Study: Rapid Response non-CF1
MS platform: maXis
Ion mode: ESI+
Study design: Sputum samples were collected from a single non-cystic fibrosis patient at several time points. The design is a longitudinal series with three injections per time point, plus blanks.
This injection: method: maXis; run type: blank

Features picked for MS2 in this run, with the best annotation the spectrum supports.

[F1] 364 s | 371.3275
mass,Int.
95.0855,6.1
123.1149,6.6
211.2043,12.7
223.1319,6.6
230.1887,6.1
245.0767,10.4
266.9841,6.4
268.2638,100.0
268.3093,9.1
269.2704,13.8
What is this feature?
Composition C21H43N2O3+; not identified further.
Annotated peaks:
  95.0855: C7H11+
  211.2043: C14H27O+
  268.2638: C17H34NO+

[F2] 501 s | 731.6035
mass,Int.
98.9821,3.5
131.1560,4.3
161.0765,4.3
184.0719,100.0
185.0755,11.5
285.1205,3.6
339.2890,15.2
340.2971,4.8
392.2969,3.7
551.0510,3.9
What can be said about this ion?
Composition C41H84N2O6P+; not identified further. Class: Sphingolipids.
Annotated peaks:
  339.2890: C21H39O3+

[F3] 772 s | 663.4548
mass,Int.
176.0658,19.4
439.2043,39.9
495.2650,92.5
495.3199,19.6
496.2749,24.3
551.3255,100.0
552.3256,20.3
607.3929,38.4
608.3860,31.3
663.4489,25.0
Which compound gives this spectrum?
Composition C42H64O4P+; not identified further.
Structure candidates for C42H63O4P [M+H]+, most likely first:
  Tris(2,4-di-tert-butylphenyl)phosphate, CC(C)(C)c1ccc(OP(=O)(Oc2ccc(C(C)(C)C)cc2C(C)(C)C)Oc2ccc(C(C)(C)C)cc2C(C)(C)C)c(C(C)(C)C)c1: 19%
  tris(2,6-ditert-butylphenyl) phosphate, CC(C)(C)c1cccc(C(C)(C)C)c1OP(=O)(Oc1c(C(C)(C)C)cccc1C(C)(C)C)Oc1c(C(C)(C)C)cccc1C(C)(C)C: 5%
  tris(2,5-ditert-butylphenyl) phosphate, CC(C)(C)c1ccc(C(C)(C)C)c(OP(=O)(Oc2cc(C(C)(C)C)ccc2C(C)(C)C)Oc2cc(C(C)(C)C)ccc2C(C)(C)C)c1: 4%
  none of these: 72%
Annotated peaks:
  439.2043: C26H32O4P+
  495.2650: C30H40O4P+
  496.2749: C30H41O4P+•
  551.3255: C34H48O4P+
  607.3929: C38H56O4P+ (loss of C4H8)
  663.4489: C42H64O4P+ precursor
